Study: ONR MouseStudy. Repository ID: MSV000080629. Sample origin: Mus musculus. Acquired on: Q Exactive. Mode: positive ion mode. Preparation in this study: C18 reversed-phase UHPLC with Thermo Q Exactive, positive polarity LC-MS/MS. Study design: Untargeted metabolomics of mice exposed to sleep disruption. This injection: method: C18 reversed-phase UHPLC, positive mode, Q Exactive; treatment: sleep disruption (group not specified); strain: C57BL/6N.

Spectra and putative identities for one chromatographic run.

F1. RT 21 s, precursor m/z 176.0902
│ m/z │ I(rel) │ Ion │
│ 60.0560 │ 14 │  │
│ 70.0654 │ 79 │ C4H8N+ loss of C3H6O4 │
│ 72.0810 │ 100 │ C4H10N+ loss of C3H4O4 │
│ 84.0808 │ 20 │ C5H10N+ loss of C2H4O4 │
│ 87.0441 │ 46 │ C4H7O2+ loss of C3H7NO2 │
│ 88.0393 │ 50 │ C3H6NO2+ loss of C4H8O2 │
│ 98.0600 │ 45 │ C5H8NO+ loss of C2H6O3 │
│ 112.0756 │ 37 │ C6H10NO+ loss of CH2O2 + H2O │
│ 113.0709 │ 49 │  │
│ 115.0866 │ 22 │  │
│ 116.0342 │ 17 │ C4H6NO3+ loss of C3H8O │
│ 116.0705 │ 74 │ C5H10NO2+ loss of C2H4O2 │
│ 130.0498 │ 16 │ C5H8NO3+ loss of C2H6O │
│ 130.0862 │ 64 │ C6H12NO2+ loss of CH2O2 │
│ 134.0446 │ 44 │ C4H8NO4+ loss of C3H6 │
│ 140.0705 │ 18 │ C7H10NO2+ loss of 2 H2O │
│ 159.0763 │ 81 │  │
│ 176.0916 │ 45 │ precursor │
ID: C7H14NO4+; most likely C7H13NO4 as [M+H]+. No structure assigned.

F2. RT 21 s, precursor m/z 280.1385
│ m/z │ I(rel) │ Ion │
│ 72.0810 │ 26 │ C4H10N+ │
│ 81.0336 │ 10 │ C5H5O+ loss of C6H17NO6 │
│ 84.0808 │ 18 │ C5H10N+ loss of C6H12O7 │
│ 97.0283 │ 14 │ C5H5O2+ loss of C6H17NO5 │
│ 118.0861 │ 21 │ C5H12NO2+ loss of C6H10O5 │
│ 130.0861 │ 23 │ C6H12NO2+ loss of C5H10O5 │
│ 150.0913 │ 12 │ C9H12NO+ loss of C2H10O6 │
│ 180.0653 │ 14 │ C9H10NO3+ loss of C2H12O4 │
│ 196.0966 │ 33 │ C10H14NO3+ loss of CH8O4 │
│ 198.1121 │ 10 │ C10H16NO3+ loss of CH6O4 │
│ 216.1229 │ 58 │ C10H18NO4+ loss of CH2O2 + H2O │
│ 234.1335 │ 17 │ C10H20NO5+ loss of CH2O2 │
│ 244.0815 │ 10 │  │
│ 244.1176 │ 51 │ C11H18NO5+ loss of 2 H2O │
│ 262.0922 │ 18 │  │
│ 262.1280 │ 100 │ C11H20NO6+ loss of H2O │
│ 263.1314 │ 14 │  │
│ 280.1381 │ 12 │ precursor │
ID: C11H22NO7+; most likely C11H21NO7 as [M+H]+. No structure assigned. Likely class: Carboxylic acids and derivatives.
Chance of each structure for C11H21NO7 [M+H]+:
  N-(1-Deoxy-1-fructosyl)valine, CC(C)C(NCC1(O)OC(CO)C(O)C1O)C(=O)O, p=0.15
  CC(C)C(NCC(=O)C(O)C(O)C(O)CO)C(=O)O, p=0.08
  N-(1-deoxy-fructopyranos-1-yl)-valine betaine, CC(C)C(NCC1(O)OCC(O)C(O)C1O)C(=O)O, p=0.07
  other, p=0.70

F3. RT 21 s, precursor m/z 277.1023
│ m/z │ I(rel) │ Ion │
│ 70.0654 │ 9 │ C4H8N+ │
│ 72.0810 │ 17 │ C4H10N+ │
│ 84.0444 │ 29 │ C4H6NO+ loss of C6H11NO6 │
│ 84.0808 │ 48 │ C5H10N+ loss of C5H7NO7 │
│ 86.0965 │ 10 │ C5H12N+ loss of C5H5NO7 │
│ 98.0600 │ 13 │ C5H8NO+ loss of C5H9NO6 │
│ 126.0549 │ 28 │ C6H8NO2+ loss of C4H9NO5 │
│ 129.1021 │ 14 │ C6H13N2O+ loss of C4H4O6 │
│ 130.0498 │ 19 │ C5H8NO3+ loss of C5H9NO4 │
│ 130.0862 │ 12 │ C6H12NO2+ loss of C4H5NO5 │
│ 138.0549 │ 100 │ C7H8NO2+ loss of C3H9NO5 │
│ 139.0587 │ 10 │  │
│ 142.0973 │ 13 │  │
│ 144.0654 │ 29 │ C6H10NO3+ loss of C4H7NO4 │
│ 148.0602 │ 12 │ C5H10NO4+ loss of C5H7NO3 │
│ 168.0654 │ 19 │ C8H10NO3+ loss of C2H7NO4 │
│ 186.0759 │ 11 │ C8H12NO4+ loss of C2H5NO3 │
│ 223.1441 │ 30 │  │
ID: C10H17N2O7+; most likely C10H16N2O7 as [M+H]+. No structure assigned.
Chance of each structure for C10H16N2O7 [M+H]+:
  .gamma.-Glutamyl-L-glutamic Acid, NC(CCC(=O)NC(CCC(=O)O)C(=O)O)C(=O)O, p=0.10
  Glu-glu, NC(CCC(=O)O)C(=O)NC(CCC(=O)O)C(=O)O, p=0.03
  other, p=0.87

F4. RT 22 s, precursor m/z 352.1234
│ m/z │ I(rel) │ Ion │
│ 60.0448 │ 23 │ C2H6NO+ │
│ 84.0808 │ 32 │ C5H10N+ │
│ 86.0965 │ 28 │ C5H12N+ │
│ 116.0706 │ 21 │ C5H10NO2+ │
│ 126.0548 │ 32 │ C6H8NO2+ │
│ 138.0548 │ 32 │ C7H8NO2+ │
│ 150.0551 │ 26 │ C8H8NO2+ │
│ 151.0389 │ 42 │ C8H7O3+ │
│ 178.0498 │ 32 │ C9H8NO3+ loss of C4H14O7 │
│ 179.0338 │ 100 │ C9H7O4+ loss of C4H15NO6 │
│ 182.0444 │ 25 │ C8H8NO4+ loss of C5H14O6 │
│ 186.0759 │ 27 │ C8H12NO4+ loss of C5H10O6 │
│ 196.0602 │ 47 │  │
│ 204.0864 │ 43 │ C8H14NO5+ loss of C5H8O5 │
│ 297.1434 │ 36 │  │
│ 316.1022 │ 44 │ C13H18NO8+ loss of 2 H2O │
│ 334.1122 │ 27 │ C13H20NO9+ loss of H2O │
│ 335.1227 │ 29 │ C13H21NO9+• │
ID: Ion formula C13H22NO10+; adduct and structure open.

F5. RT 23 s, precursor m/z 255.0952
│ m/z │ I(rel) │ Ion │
│ 70.0654 │ 14 │ C4H8N+ loss of C5H8NNaO5 │
│ 84.0808 │ 44 │ C5H10N+ loss of C4H6NNaO5 │
│ 85.0285 │ 17 │ C4H5O2+ loss of C5H11N2NaO3 │
│ 110.0713 │ 27 │  │
│ 123.0544 │ 16 │ C6H7N2O+ loss of C3H9NaO4 │
│ 126.0549 │ 43 │ C6H8NO2+ loss of C3H8NNaO3 │
│ 136.0617 │ 13 │  │
│ 137.0459 │ 18 │  │
│ 139.0500 │ 68 │ C6H7N2O2+ loss of C3H9NaO3 │
│ 152.0706 │ 22 │ C8H10NO2+ loss of CH6NNaO3 │
│ 153.0658 │ 26 │ C7H9N2O2+ loss of C2H7NaO3 │
│ 174.0549 │ 23 │  │
│ 196.0719 │ 44 │  │
│ 208.0957 │ 13 │  │
│ 220.0606 │ 20 │  │
│ 237.0867 │ 18 │  │
│ 238.0704 │ 18 │  │
│ 255.0956 │ 100 │ precursor │
ID: Ion formula C9H16N2NaO5+; adduct and structure open. This ion alone may not settle the call.

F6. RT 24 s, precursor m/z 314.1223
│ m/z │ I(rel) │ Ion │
│ 107.0490 │ 11 │ C7H7O+ │
│ 114.0549 │ 17 │ C5H8NO2+ │
│ 119.0491 │ 9 │ C8H7O+ loss of C6H13NO6 │
│ 123.0439 │ 18 │ C7H7O2+ loss of C7H13NO5 │
│ 131.0577 │ 16 │  │
│ 132.0657 │ 9 │ C5H10NO3+ loss of C9H10O4 │
│ 136.0756 │ 31 │ C8H10NO+ loss of C6H10O6 │
│ 147.0440 │ 13 │ C9H7O2+ loss of C5H13NO5 │
│ 148.0755 │ 19 │ C9H10NO+ loss of C5H10O6 │
│ 154.0498 │ 10 │ C7H8NO3+ loss of C7H12O4 │
│ 165.0546 │ 38 │ C9H9O3+ loss of C5H11NO4 │
│ 182.0807 │ 11 │ C9H12NO3+ loss of C5H8O4 │
│ 250.1070 │ 88 │ C13H16NO4+ loss of CH2O2 + H2O │
│ 251.1108 │ 14 │  │
│ 268.1180 │ 13 │ C13H18NO5+ loss of CH2O2 │
│ 278.1017 │ 47 │ C14H16NO5+ loss of 2 H2O │
│ 296.1120 │ 100 │ C14H18NO6+ loss of H2O │
│ 297.1152 │ 18 │  │
ID: C14H20NO7+; most likely C14H19NO7 as [M+H]+. No structure assigned. Likely class: Carboxylic acids and derivatives.
Chance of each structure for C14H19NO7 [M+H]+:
  O=C(O)C(Cc1ccc(O)cc1)NCC1(O)OCC(O)C1O (in silico), p=0.13
  O=C(O)C(Cc1ccc(O)cc1)NCC(=O)C(O)C(O)CO (in silico), p=0.06
  other, p=0.81

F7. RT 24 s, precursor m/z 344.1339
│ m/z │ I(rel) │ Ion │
│ 70.0654 │ 64 │ C4H8N+ │
│ 72.0810 │ 43 │ C4H10N+ │
│ 84.0808 │ 56 │ C5H10N+ │
│ 86.0965 │ 49 │ C5H12N+ │
│ 116.0706 │ 31 │ C5H10NO2+ │
│ 129.1021 │ 39 │  │
│ 130.0498 │ 29 │ C5H8NO3+ │
│ 132.1019 │ 23 │ C6H14NO2+ │
│ 136.0755 │ 30 │ C8H10NO+ │
│ 147.0762 │ 47 │  │
│ 148.0757 │ 24 │ C9H10NO+ loss of C6H12O7 │
│ 165.0545 │ 32 │ C9H9O3+ loss of C6H13NO5 │
│ 182.0811 │ 35 │ C9H12NO3+ loss of C6H10O5 │
│ 260.0914 │ 30 │ C14H14NO4+ loss of CH8O4 │
│ 280.1170 │ 40 │ C14H18NO5+ loss of CH2O2 + H2O │
│ 308.1116 │ 56 │ C15H18NO6+ loss of 2 H2O │
│ 326.1228 │ 100 │ C15H20NO7+ loss of H2O │
│ 344.1363 │ 43 │ precursor │
ID: Ion formula C15H22NO8+; adduct and structure open.

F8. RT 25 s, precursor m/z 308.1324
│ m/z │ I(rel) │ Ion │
│ 81.0336 │ 17 │ C5H5O+ │
│ 84.0808 │ 19 │ C5H10N+ │
│ 86.0965 │ 48 │ C5H12N+ │
│ 122.0712 │ 25 │  │
│ 128.1070 │ 12 │ C7H14NO+ loss of C5H8O7 │
│ 132.1019 │ 21 │ C6H14NO2+ loss of C6H8O6 │
│ 144.0477 │ 19 │  │
│ 164.0820 │ 49 │  │
│ 164.1068 │ 39 │ C10H14NO+ loss of C2H8O7 │
│ 210.1123 │ 42 │ C11H16NO3+ loss of CH6O5 │
│ 226.1071 │ 21 │ C11H16NO4+ loss of CH6O4 │
│ 244.1176 │ 80 │ C11H18NO5+ loss of CH2O2 + H2O │
│ 245.1209 │ 11 │  │
│ 262.1282 │ 55 │ C11H20NO6+ loss of CH2O2 │
│ 272.1123 │ 100 │ C12H18NO6+ loss of 2 H2O │
│ 273.1160 │ 17 │  │
│ 290.1228 │ 58 │ C12H20NO7+ loss of H2O │
│ 308.1328 │ 38 │ precursor │
ID: C12H22NO8+; most likely C12H21NO8 as [M+H]+. No structure assigned.
Chance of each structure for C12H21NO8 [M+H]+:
  CC(C)CC(NC(=O)C1OC(O)C(O)C(O)C1O)C(=O)O (in silico), p=0.14
  CCC(C)C(NC(=O)C1OC(O)C(O)C(O)C1O)C(=O)O (in silico), p=0.03
  other, p=0.83

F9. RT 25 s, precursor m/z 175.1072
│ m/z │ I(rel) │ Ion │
│ 60.0560 │ 4 │  │
│ 70.0654 │ 11 │ C4H8N+ loss of C3H7NO3 │
│ 72.0810 │ 100 │ C4H10N+ valine immonium │
│ 73.0844 │ 5 │  │
│ 84.0445 │ 5 │ C4H6NO+ loss of C3H9NO2 │
│ 85.0285 │ 6 │  │
│ 86.0601 │ 7 │  │
│ 98.0600 │ 5 │ C5H8NO+ loss of C2H7NO2 │
│ 115.0865 │ 6 │ C5H11N2O+ loss of C2H4O2 │
│ 116.0706 │ 9 │ C5H10NO2+ (piece *NC(C(=O)O)C(C)C) │
│ 118.0861 │ 69 │ C5H12NO2+ (piece *NC(C(=O)O)C(C)C) │
│ 119.0897 │ 4 │  │
│ 128.0705 │ 6 │ C6H10NO2+ loss of CH5NO │
│ 129.1021 │ 78 │ C6H13N2O+ loss of CH2O2 │
│ 130.1060 │ 5 │  │
│ 130.1224 │ 5 │  │
│ 140.0705 │ 6 │  │
│ 158.0812 │ 7 │  │
ID: Level 2: Gly-Val | C7H14N2O3 | [M+H]+ | CC(C)C(NC(=O)CN)C(=O)O

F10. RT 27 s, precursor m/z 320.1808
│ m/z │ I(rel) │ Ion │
│ 70.0654 │ 18 │ C4H8N+ │
│ 72.0810 │ 32 │ C4H10N+ │
│ 74.0602 │ 17 │ C3H8NO+ │
│ 84.0808 │ 35 │ C5H10N+ │
│ 86.0964 │ 69 │ C5H12N+ │
│ 101.0708 │ 15 │ C4H9N2O+ │
│ 132.1018 │ 21 │ C6H14NO2+ loss of C7H12N2O4 │
│ 161.0283 │ 31 │  │
│ 164.1070 │ 15 │ C10H14NO+ loss of C3H12N2O5 │
│ 173.1283 │ 22 │ C8H17N2O2+ loss of C5H9NO4 │
│ 187.1440 │ 100 │ C9H19N2O2+ loss of C4H7NO4 │
│ 200.1277 │ 21 │ C10H18NO3+ loss of C3H8N2O3 │
│ 215.1383 │ 17 │ C10H19N2O3+ loss of C3H7NO3 │
│ 218.0438 │ 19 │  │
│ 227.0494 │ 30 │  │
│ 261.1221 │ 18 │  │
│ 267.1332 │ 60 │ C13H19N2O4+ loss of 2 H2O + NH3 │
│ 312.0594 │ 16 │  │
ID: C13H26N3O6+; most likely C13H25N3O6 as [M+H]+. No structure assigned.

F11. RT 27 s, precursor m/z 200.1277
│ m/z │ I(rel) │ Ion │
│ 69.0702 │ 11 │ C5H9+ loss of C5H9NO3 │
│ 70.0654 │ 29 │ C4H8N+ loss of C6H10O3 │
│ 72.0810 │ 16 │ C4H10N+ loss of C6H8O3 │
│ 74.0967 │ 12 │ C4H12N+ loss of C6H6O3 │
│ 84.0445 │ 9 │ C4H6NO+ loss of C6H12O2 │
│ 84.0808 │ 21 │ C5H10N+ loss of C5H8O3 │
│ 85.0285 │ 8 │ C4H5O2+ loss of C6H13NO │
│ 86.0965 │ 24 │ C5H12N+ loss of C5H6O3 │
│ 98.0964 │ 27 │ C6H12N+ loss of C4H6O3 │
│ 128.0705 │ 13 │ C6H10NO2+ loss of C4H8O │
│ 130.0863 │ 8 │ C6H12NO2+ loss of C4H6O │
│ 154.0860 │ 9 │ C8H12NO2+ loss of C2H6O │
│ 156.0654 │ 14 │ C7H10NO3+ loss of C3H8 │
│ 163.0865 │ 16 │  │
│ 173.1284 │ 20 │  │
│ 175.1189 │ 16 │  │
│ 181.0969 │ 18 │  │
│ 200.1273 │ 100 │ precursor │
ID: Ion formula C10H18NO3+; adduct and structure open.

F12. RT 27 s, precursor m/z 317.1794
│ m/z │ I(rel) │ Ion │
│ 70.0654 │ 20 │ C4H8N+ │
│ 72.0810 │ 45 │ C4H10N+ │
│ 84.0445 │ 14 │ C4H6NO+ │
│ 84.0809 │ 46 │ C5H10N+ │
│ 86.0965 │ 100 │ C5H12N+ │
│ 116.0705 │ 27 │ C5H10NO2+ │
│ 129.1022 │ 28 │ C6H13N2O+ loss of C7H12N2O4 │
│ 130.0498 │ 25 │ C5H8NO3+ loss of C8H17N3O2 │
│ 130.0862 │ 13 │ C6H12NO2+ loss of C7H13N3O3 │
│ 133.0606 │ 19 │ C4H9N2O3+ loss of C9H16N2O2 │
│ 136.0619 │ 12 │  │
│ 143.1179 │ 16 │ C7H15N2O+ loss of C6H10N2O4 │
│ 147.0762 │ 33 │ C5H11N2O3+ loss of C8H14N2O2 │
│ 157.1335 │ 32 │ C8H17N2O+ loss of C5H8N2O4 │
│ 185.1284 │ 12 │ C9H17N2O2+ loss of C4H8N2O3 │
│ 187.0713 │ 12 │ C7H11N2O4+ loss of C6H14N2O │
│ 201.1230 │ 13 │ C9H17N2O3+ loss of C4H8N2O2 │
│ 215.1391 │ 10 │ C10H19N2O3+ loss of C3H6N2O2 │
ID: C13H25N4O5+; most likely C13H24N4O5 as [M+H]+. No structure assigned.

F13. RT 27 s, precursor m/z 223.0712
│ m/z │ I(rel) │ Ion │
│ 58.0656 │ 8 │  │
│ 80.0496 │ 12 │ C5H6N+ loss of C5H5NO4 │
│ 84.0809 │ 8 │  │
│ 86.0965 │ 7 │  │
│ 93.0699 │ 8 │ C7H9+ loss of C3H2N2O4 │
│ 108.0443 │ 100 │ C6H6NO+ loss of C4H5NO3 │
│ 109.0478 │ 6 │  │
│ 119.0491 │ 6 │ C8H7O+ loss of C2H4N2O3 │
│ 121.0647 │ 6 │ C8H9O+ loss of C2H2N2O3 │
│ 160.0392 │ 11 │ C9H6NO2+ loss of CH5NO2 │
│ 165.0545 │ 13 │ C9H9O3+ loss of CH2N2O │
│ 178.0495 │ 42 │ C9H8NO3+ loss of CH3NO │
│ 178.0720 │ 18 │  │
│ 178.1220 │ 5 │  │
│ 179.0533 │ 5 │  │
│ 195.0764 │ 6 │ C9H11N2O3+ loss of CO │
│ 206.0447 │ 48 │ C10H8NO4+ loss of NH3 │
│ 207.0480 │ 6 │  │
ID: C10H11N2O4+; most likely C10H10N2O4 as [M+H]+. No structure assigned.

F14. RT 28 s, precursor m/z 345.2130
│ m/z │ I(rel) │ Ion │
│ 70.0654 │ 14 │ C4H8N+ │
│ 72.0810 │ 100 │ C4H10N+ │
│ 84.0447 │ 6 │ C4H6NO+ │
│ 84.0808 │ 16 │ C5H10N+ │
│ 86.0965 │ 47 │ C5H12N+ │
│ 116.0705 │ 14 │ C5H10NO2+ │
│ 129.1020 │ 9 │ C6H13N2O+ │
│ 130.0499 │ 5 │ C5H8NO3+ │
│ 130.0865 │ 4 │  │
│ 133.0605 │ 16 │ C4H9N2O3+ │
│ 148.0604 │ 15 │ C5H10NO4+ loss of C10H19N3O │
│ 171.1491 │ 55 │ C9H19N2O+ loss of C6H10N2O4 │
│ 185.1647 │ 36 │ C10H21N2O+ loss of C5H8N2O4 │
│ 186.1689 │ 4 │  │
│ 199.1440 │ 26 │ C10H19N2O2+ loss of C5H10N2O3 │
│ 213.1598 │ 14 │ C11H21N2O2+ loss of C4H8N2O3 │
│ 232.1415 │ 7 │  │
│ 247.1281 │ 8 │ C10H19N2O5+ loss of C5H10N2 │
ID: C15H29N4O5+; most likely C15H28N4O5 as [M+H]+. No structure assigned.

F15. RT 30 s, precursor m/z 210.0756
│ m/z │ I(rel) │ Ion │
│ 65.0389 │ 21 │ C5H5+ loss of C5H7NO4 │
│ 70.0654 │ 53 │ C4H8N+ loss of C6H4O4 │
│ 84.0809 │ 69 │  │
│ 86.0965 │ 37 │  │
│ 121.0284 │ 25 │ C7H5O2+ loss of C3H7NO2 │
│ 121.0647 │ 50 │ C8H9O+ loss of C2H3NO3 │
│ 122.0600 │ 36 │ C7H8NO+ loss of C3H4O3 │
│ 136.0753 │ 20 │ C8H10NO+ loss of C2H2O3 │
│ 148.0756 │ 22 │ C9H10NO+ loss of CH2O3 │
│ 150.0552 │ 32 │ C8H8NO2+ loss of C2H4O2 │
│ 152.0706 │ 76 │ C8H10NO2+ loss of C2H2O2 │
│ 164.0702 │ 33 │ C9H10NO2+ loss of CH2O2 │
│ 166.0863 │ 32 │ C9H12NO2+ loss of CO2 │
│ 182.0810 │ 100 │ C9H12NO3+ loss of CO │
│ 183.0754 │ 41 │  │
│ 192.0655 │ 26 │ C10H10NO3+ loss of H2O │
│ 193.0967 │ 61 │  │
│ 210.0759 │ 91 │ precursor │
ID: C10H12NO4+; most likely C10H11NO4 as [M+H]+. No structure assigned.

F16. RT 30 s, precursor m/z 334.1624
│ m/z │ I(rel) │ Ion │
│ 60.0448 │ 12 │ C2H6NO+ │
│ 70.0654 │ 16 │ C4H8N+ │
│ 72.0810 │ 24 │ C4H10N+ │
│ 74.0602 │ 10 │ C3H8NO+ │
│ 84.0445 │ 10 │ C4H6NO+ │
│ 84.0808 │ 27 │ C5H10N+ │
│ 86.0965 │ 68 │ C5H12N+ │
│ 87.0552 │ 13 │ C3H7N2O+ │
│ 110.0713 │ 19 │ C5H8N3+ │
│ 114.0661 │ 10 │ C4H8N3O+ │
│ 116.0707 │ 11 │ C5H10NO2+ │
│ 164.1071 │ 21 │ C10H14NO+ loss of C3H10N2O6 │
│ 173.1284 │ 100 │ C8H17N2O2+ loss of C5H7NO5 │
│ 174.1321 │ 12 │  │
│ 187.1440 │ 33 │ C9H19N2O2+ loss of C4H5NO5 │
│ 200.1274 │ 19 │ C10H18NO3+ loss of C3H6N2O4 │
│ 201.1230 │ 26 │ C9H17N2O3+ loss of C4H7NO4 │
│ 281.1491 │ 49 │  │
ID: C13H24N3O7+; most likely C13H23N3O7 as [M+H]+. No structure assigned.

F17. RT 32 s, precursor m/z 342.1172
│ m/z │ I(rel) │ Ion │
│ 70.0654 │ 84 │ C4H8N+ │
│ 72.0811 │ 53 │ C4H10N+ │
│ 84.0809 │ 56 │ C5H10N+ │
│ 86.0965 │ 20 │ C5H12N+ │
│ 91.0541 │ 28 │ C7H7+ │
│ 116.0706 │ 48 │ C5H10NO2+ │
│ 120.0807 │ 100 │ C8H10N+ │
│ 129.1020 │ 31 │  │
│ 130.0651 │ 24 │ C9H8N+ │
│ 166.0861 │ 76 │ C9H12NO2+ loss of C6H8O6 │
│ 198.0913 │ 32 │ C13H12NO+ loss of C2H8O7 │
│ 227.1023 │ 20 │  │
│ 244.0962 │ 38 │ C14H14NO3+ loss of CH6O5 │
│ 278.1015 │ 39 │ C14H16NO5+ loss of CH2O2 + H2O │
│ 296.1123 │ 27 │ C14H18NO6+ loss of CH2O2 │
│ 306.0965 │ 100 │ C15H16NO6+ loss of 2 H2O │
│ 324.1065 │ 44 │ C15H18NO7+ loss of H2O │
│ 342.1192 │ 28 │ precursor │
ID: C15H20NO8+; most likely C15H19NO8 as [M+H]+. No structure assigned.
Chance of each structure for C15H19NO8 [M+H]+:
  O=C(O)C(Cc1ccccc1)NC(=O)C1OC(O)C(O)C(O)C1O (in silico), p=0.15
  O=CC(O)C(O)C(O)C(O)C(=O)NC(Cc1ccccc1)C(=O)O (in silico), p=0.03
  other, p=0.82

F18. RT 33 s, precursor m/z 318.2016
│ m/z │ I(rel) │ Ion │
│ 70.0654 │ 7 │ C4H8N+ │
│ 72.0810 │ 49 │ C4H10N+ │
│ 84.0444 │ 5 │ C4H6NO+ │
│ 84.0809 │ 13 │ C5H10N+ │
│ 86.0965 │ 100 │ C5H12N+ │
│ 87.0996 │ 6 │  │
│ 116.0704 │ 4 │ C5H10NO2+ │
│ 129.1022 │ 6 │ C6H13N2O+ loss of C8H15NO4 │
│ 130.0497 │ 6 │ C5H8NO3+ loss of C9H20N2O2 │
│ 130.0862 │ 5 │ C6H12NO2+ loss of C8H16N2O3 │
│ 143.1178 │ 30 │ C7H15N2O+ loss of C7H13NO4 │
│ 148.0603 │ 13 │ C5H10NO4+ loss of C9H18N2O │
│ 157.1336 │ 14 │ C8H17N2O+ loss of C6H11NO4 │
│ 171.1129 │ 7 │ C8H15N2O2+ loss of C6H13NO3 │
│ 171.1492 │ 11 │ C9H19N2O+ loss of C5H9NO4 │
│ 185.1647 │ 46 │ C10H21N2O+ loss of C4H7NO4 │
│ 186.1682 │ 5 │  │
│ 213.1596 │ 14 │ C11H21N2O2+ loss of C3H7NO3 │
ID: C14H28N3O5+; most likely C14H27N3O5 as [M+H]+. No structure assigned.

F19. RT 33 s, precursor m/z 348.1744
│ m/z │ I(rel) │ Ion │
│ 70.0654 │ 16 │ C4H8N+ │
│ 72.0810 │ 34 │ C4H10N+ │
│ 74.0603 │ 14 │ C3H8NO+ │
│ 84.0809 │ 30 │ C5H10N+ │
│ 86.0965 │ 100 │ C5H12N+ │
│ 109.0761 │ 12 │ C6H9N2+ │
│ 130.0502 │ 12 │ C5H8NO3+ │
│ 148.0603 │ 17 │ C5H10NO4+ │
│ 150.0915 │ 30 │ C9H12NO+ loss of C5H14N2O6 │
│ 173.1284 │ 85 │ C8H17N2O2+ loss of C6H9NO5 │
│ 186.1123 │ 37 │ C9H16NO3+ loss of C5H10N2O4 │
│ 187.1442 │ 32 │ C9H19N2O2+ loss of C5H7NO5 │
│ 200.1391 │ 11 │ C9H18N3O2+ loss of C5H8O5 │
│ 201.1229 │ 26 │ C9H17N2O3+ loss of C5H9NO4 │
│ 295.1642 │ 54 │  │
│ 303.1074 │ 21 │  │
│ 303.1441 │ 30 │  │
│ 331.1379 │ 16 │  │
ID: C14H26N3O7+; most likely C14H25N3O7 as [M+H]+. No structure assigned. Likely class: Polypeptides.

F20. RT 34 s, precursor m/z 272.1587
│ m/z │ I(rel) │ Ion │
│ 70.0654 │ 79 │ C4H8N+ │
│ 72.0811 │ 60 │ C4H10N+ │
│ 84.0446 │ 14 │ C4H6NO+ loss of C8H16N2O3 │
│ 84.0809 │ 49 │ C5H10N+ loss of C7H12N2O4 │
│ 86.0965 │ 38 │ C5H12N+ loss of C7H10N2O4 │
│ 116.0705 │ 100 │ C5H10NO2+ loss of C7H12N2O2 │
│ 122.0235 │ 16 │ C6H4NO2+ loss of C6H18N2O2 │
│ 127.0864 │ 26 │ C6H11N2O+ loss of C6H11NO3 │
│ 129.1020 │ 25 │ C6H13N2O+ loss of C6H9NO3 │
│ 130.0864 │ 15 │ C6H12NO2+ loss of C6H10N2O2 │
│ 133.0316 │ 19 │  │
│ 138.0184 │ 53 │ C6H4NO3+ loss of C6H18N2O │
│ 155.0813 │ 16 │ C7H11N2O2+ loss of C5H11NO2 │
│ 159.0281 │ 11 │ C4H5N3O4+• │
│ 173.0921 │ 71 │ C7H13N2O3+ loss of C5H9NO │
│ 254.0291 │ 35 │  │
│ 255.1339 │ 11 │ C12H19N2O4+ loss of NH3 │
│ 272.1595 │ 21 │ precursor │
ID: C12H22N3O4+; most likely C12H21N3O4 as [M+H]+. No structure assigned.
Chance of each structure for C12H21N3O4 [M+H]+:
  Val-Gly-Pro, CC(C)C(N)C(=O)NCC(=O)N1CCCC1C(=O)O, p=0.17
  Gly-Val-Pro, CC(C)C(NC(=O)CN)C(=O)N1CCCC1C(=O)O, p=0.07
  other, p=0.76

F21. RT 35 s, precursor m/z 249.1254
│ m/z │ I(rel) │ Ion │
│ 55.0547 │ 5 │ C4H7+ loss of C6H14N2O3S │
│ 56.9652 │ 5 │  │
│ 70.0654 │ 5 │ C4H8N+ loss of C6H13NO3S │
│ 72.0810 │ 100 │ C4H10N+ loss of C6H11NO3S │
│ 73.0843 │ 5 │  │
│ 84.0808 │ 8 │ C5H10N+ loss of C5H11NO3S │
│ 86.0965 │ 5 │ C5H12N+ loss of C5H9NO3S │
│ 104.0528 │ 6 │ C4H10NS+ loss of C6H11NO3 │
│ 116.0705 │ 3 │  │
│ 133.0316 │ 4 │ C5H9O2S+ loss of C5H12N2O │
│ 150.0582 │ 24 │ C5H12NO2S+ loss of C5H9NO │
│ 178.0540 │ 6 │  │
│ 184.0421 │ 4 │  │
│ 196.0637 │ 3 │  │
│ 222.0437 │ 29 │  │
│ 230.0482 │ 4 │  │
│ 240.0541 │ 13 │  │
│ 249.1243 │ 15 │ precursor │
ID: [M+H]+ of C10H20N2O3S; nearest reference CSCCC(NC(=O)C(N)C(C)C)C(=O)O, or a close isomer.

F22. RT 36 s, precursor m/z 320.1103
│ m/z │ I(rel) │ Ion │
│ 70.0654 │ 13 │ C4H8N+ │
│ 72.0810 │ 20 │ C4H10N+ │
│ 84.0809 │ 18 │ C5H10N+ │
│ 86.0965 │ 51 │ C5H12N+ │
│ 87.0997 │ 14 │  │
│ 113.0208 │ 11 │ C3H6NaO3+ │
│ 116.0705 │ 10 │ C5H10NO2+ │
│ 143.1185 │ 11 │  │
│ 144.1213 │ 9 │  │
│ 171.0502 │ 12 │  │
│ 173.1285 │ 49 │  │
│ 187.1441 │ 7 │  │
│ 188.0681 │ 23 │ C9H11NNaO2+ loss of C5H8O4 │
│ 201.1232 │ 13 │  │
│ 230.0786 │ 36 │ C11H13NNaO3+ loss of C3H6O3 │
│ 267.1335 │ 7 │  │
│ 302.0982 │ 11 │ C14H17NNaO5+ loss of H2O │
│ 320.1099 │ 100 │ precursor │
ID: C14H19NNaO6+; most likely C14H19NO6 as [M+Na]+. No structure assigned. Likely class: Carboxylic acids and derivatives.
Chance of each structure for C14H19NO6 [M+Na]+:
  O=C(O)C(Cc1ccccc1)NCC(=O)C(O)C(O)CO, p=0.15
  O=CC(NC(Cc1ccccc1)C(=O)O)C(O)C(O)CO (in silico), p=0.05
  other, p=0.80

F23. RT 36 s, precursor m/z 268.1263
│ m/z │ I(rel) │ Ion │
│ 70.0654 │ 27 │ C4H8N+ loss of C6H11N2NaO4 │
│ 84.0809 │ 52 │ C5H10N+ loss of C5H9N2NaO4 │
│ 86.0965 │ 27 │ C5H12N+ loss of C5H7N2NaO4 │
│ 110.0713 │ 42 │ C5H8N3+ loss of C5H11NaO4 │
│ 116.0705 │ 14 │ C5H10NO2+ loss of C5H9N2NaO2 │
│ 120.0805 │ 16 │ C8H10N+ loss of C2H9N2NaO4 │
│ 123.0440 │ 59 │ C7H7O2+ loss of C3H12N3NaO2 │
│ 134.0965 │ 16 │ C9H12N+ loss of CH7N2NaO4 │
│ 153.0407 │ 41 │  │
│ 155.0427 │ 100 │ C4H8N2NaO3+ loss of C6H11NO │
│ 156.0766 │ 12 │ C6H10N3O2+ loss of C4H9NaO2 │
│ 165.0547 │ 35 │ C9H9O3+ loss of CH10N3NaO │
│ 179.1182 │ 18 │ C10H15N2O+ loss of H4NNaO3 │
│ 182.0811 │ 16 │ C9H12NO3+ loss of CH7N2NaO │
│ 207.1122 │ 30 │  │
│ 250.1555 │ 30 │  │
│ 251.1350 │ 15 │  │
│ 268.1254 │ 88 │ precursor │
ID: C10H19N3NaO4+; most likely C10H19N3O4 as [M+Na]+. No structure assigned. This ion alone may not settle the call.

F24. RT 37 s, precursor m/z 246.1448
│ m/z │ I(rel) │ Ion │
│ 69.0702 │ 24 │ C5H9+ loss of C5H11N3O4 │
│ 86.0965 │ 69 │ C5H12N+ loss of C5H8N2O4 │
│ 87.0553 │ 66 │ C3H7N2O+ loss of C7H13NO3 │
│ 98.0236 │ 10 │ C4H4NO2+ loss of C6H16N2O2 │
│ 110.0236 │ 24 │ C5H4NO2+ loss of C5H16N2O2 │
│ 113.1072 │ 10 │ C6H13N2+ loss of C4H7NO4 │
│ 132.1018 │ 30 │ C6H14NO2+ loss of C4H6N2O2 │
│ 141.1021 │ 68 │ C7H13N2O+ loss of C3H7NO3 │
│ 143.1180 │ 17 │ C7H15N2O+ loss of C3H5NO3 │
│ 155.1177 │ 11 │ C8H15N2O+ loss of C2H5NO3 │
│ 166.0862 │ 100 │ C9H12NO2+ loss of CH8N2O2 │
│ 167.0897 │ 11 │  │
│ 183.1127 │ 20 │ C9H15N2O2+ loss of CH5NO2 │
│ 187.1076 │ 66 │ C8H15N2O3+ loss of C2H5NO │
│ 200.1398 │ 27 │ C9H18N3O2+ loss of CH2O2 │
│ 212.0916 │ 97 │  │
│ 213.0952 │ 11 │  │
│ 229.1182 │ 43 │ C10H17N2O4+ loss of NH3 │
ID: C10H20N3O4+; most likely C10H19N3O4 as [M+H]+. No structure assigned.
Chance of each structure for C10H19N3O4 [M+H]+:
  Asparaginyl-Isoleucine, CCC(C)C(NC(=O)C(N)CC(N)=O)C(=O)O, p=0.18
  Asn-Leu, CC(C)CC(NC(=O)C(N)CC(N)=O)C(=O)O, p=0.04
  other, p=0.78

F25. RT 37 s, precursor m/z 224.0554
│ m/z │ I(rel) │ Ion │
│ 58.0656 │ 5 │  │
│ 70.0654 │ 4 │  │
│ 80.0496 │ 11 │ C5H6N+ loss of C5H4O5 │
│ 84.0808 │ 7 │  │
│ 86.0965 │ 4 │  │
│ 93.0698 │ 9 │ C7H9+ loss of C3HNO5 │
│ 108.0443 │ 100 │ C6H6NO+ loss of C4H4O4 │
│ 109.0476 │ 6 │  │
│ 120.0807 │ 28 │  │
│ 121.0647 │ 7 │ C8H9O+ loss of C2HNO4 │
│ 132.0807 │ 7 │  │
│ 136.0393 │ 4 │  │
│ 160.0393 │ 11 │ C9H6NO2+ loss of CH2O2 + H2O │
│ 165.0546 │ 14 │ C9H9O3+ loss of CHNO2 │
│ 178.0498 │ 37 │ C9H8NO3+ loss of CH2O2 │
│ 178.0860 │ 15 │  │
│ 180.0648 │ 5 │ C9H10NO3+ loss of CO2 │
│ 206.0448 │ 21 │ C10H8NO4+ loss of H2O │
ID: C10H10NO5+; most likely C10H9NO5 as [M+H]+. No structure assigned.
Chance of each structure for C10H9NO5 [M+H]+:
  O=Cc1ccc2n1C(CC(=O)O)C(=O)OC2 (in silico), p=0.09
  O=C1C=CC(=NC(CC(=O)O)C(=O)O)C=C1 (in silico), p=0.04
  other, p=0.87

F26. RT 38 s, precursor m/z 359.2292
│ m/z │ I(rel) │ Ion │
│ 70.0655 │ 21 │ C4H8N+ │
│ 72.0810 │ 59 │ C4H10N+ │
│ 84.0443 │ 7 │ C4H6NO+ │
│ 84.0809 │ 21 │ C5H10N+ │
│ 86.0965 │ 100 │ C5H12N+ │
│ 110.0712 │ 7 │ C5H8N3+ │
│ 129.1021 │ 14 │ C6H13N2O+ │
│ 130.0499 │ 23 │ C5H8NO3+ │
│ 140.0682 │ 59 │  │
│ 147.0763 │ 50 │ C5H11N2O3+ │
│ 148.0599 │ 9 │ C5H10NO4+ │
│ 161.0923 │ 8 │ C6H13N2O3+ loss of C10H18N2O2 │
│ 171.1490 │ 16 │ C9H19N2O+ loss of C7H12N2O4 │
│ 185.1648 │ 52 │ C10H21N2O+ loss of C6H10N2O4 │
│ 199.1444 │ 8 │ C10H19N2O2+ loss of C6H12N2O3 │
│ 199.1808 │ 11 │ C11H23N2O+ loss of C5H8N2O4 │
│ 213.1596 │ 20 │ C11H21N2O2+ loss of C5H10N2O3 │
│ 260.1602 │ 7 │ C11H22N3O4+ loss of C5H9NO │
ID: C16H31N4O5+; most likely C16H30N4O5 as [M+H]+. No structure assigned.

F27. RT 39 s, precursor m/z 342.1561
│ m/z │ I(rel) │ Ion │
│ 70.0654 │ 30 │ C4H8N+ │
│ 72.0811 │ 9 │ C4H10N+ │
│ 84.0444 │ 7 │ C4H6NO+ │
│ 84.0809 │ 21 │ C5H10N+ │
│ 86.0966 │ 19 │ C5H12N+ │
│ 110.0712 │ 100 │ C5H8N3+ │
│ 116.0706 │ 22 │ C5H10NO2+ │
│ 120.0807 │ 6 │ C8H10N+ │
│ 129.1020 │ 4 │  │
│ 130.0861 │ 6 │ C6H12NO2+ │
│ 140.0683 │ 8 │  │
│ 156.0773 │ 13 │ C6H10N3O2+ loss of C11H10N2O │
│ 188.0706 │ 3 │  │
│ 210.0501 │ 7 │  │
│ 296.1500 │ 6 │ C16H18N5O+ loss of CH2O2 │
│ 324.1075 │ 4 │  │
│ 324.1457 │ 6 │ C17H18N5O2+ loss of H2O │
│ 342.1589 │ 16 │ precursor │
ID: Ion formula C17H20N5O3+; adduct and structure open. Likely class: Carboxylic acids and derivatives.

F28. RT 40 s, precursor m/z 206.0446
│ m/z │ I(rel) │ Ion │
│ 80.0496 │ 13 │  │
│ 84.0808 │ 3 │  │
│ 99.0075 │ 3 │  │
│ 99.0442 │ 3 │  │
│ 100.0756 │ 8 │  │
│ 108.0443 │ 100 │ C6H6NO+ loss of C4H2O3 │
│ 109.0478 │ 7 │  │
│ 120.0805 │ 2 │  │
│ 132.0439 │ 3 │  │
│ 136.0394 │ 3 │  │
│ 160.0393 │ 11 │ C9H6NO2+ loss of CH2O2 │
│ 178.0498 │ 23 │ C9H8NO3+ loss of CO │
│ 179.0528 │ 2 │  │
│ 206.0445 │ 6 │ precursor │
ID: Ion formula C10H8NO4+; adduct and structure open. Co-elutes with F25, which gives this ion as a fragment: possibly formed in the source.

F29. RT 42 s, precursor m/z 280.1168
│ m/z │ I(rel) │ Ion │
│ 70.0654 │ 13 │ C4H8N+ │
│ 72.0810 │ 63 │ C4H10N+ │
│ 84.0808 │ 7 │ C5H10N+ loss of C9H8O5 │
│ 87.0316 │ 7 │  │
│ 91.0541 │ 9 │ C7H7+ loss of C7H11NO5 │
│ 116.0706 │ 70 │ C5H10NO2+ loss of C9H8O3 │
│ 120.0808 │ 34 │ C8H10N+ loss of C6H8O5 │
│ 131.0576 │ 14 │  │
│ 132.0657 │ 10 │ C5H10NO3+ loss of C9H8O2 │
│ 132.0806 │ 11 │ C9H10N+ loss of C5H8O5 │
│ 136.0756 │ 100 │ C8H10NO+ loss of C6H8O4 │
│ 137.0789 │ 8 │  │
│ 182.0811 │ 11 │ C9H12NO3+ loss of C5H6O2 │
│ 216.1024 │ 8 │ C13H14NO2+ loss of CH2O2 + H2O │
│ 234.1123 │ 49 │ C13H16NO3+ loss of CH2O2 │
│ 235.1144 │ 8 │  │
│ 262.1070 │ 26 │ C14H16NO4+ loss of H2O │
│ 280.1158 │ 25 │ precursor │
ID: Ion formula C14H18NO5+; adduct and structure open. Likely class: Carboxylic acids and derivatives.
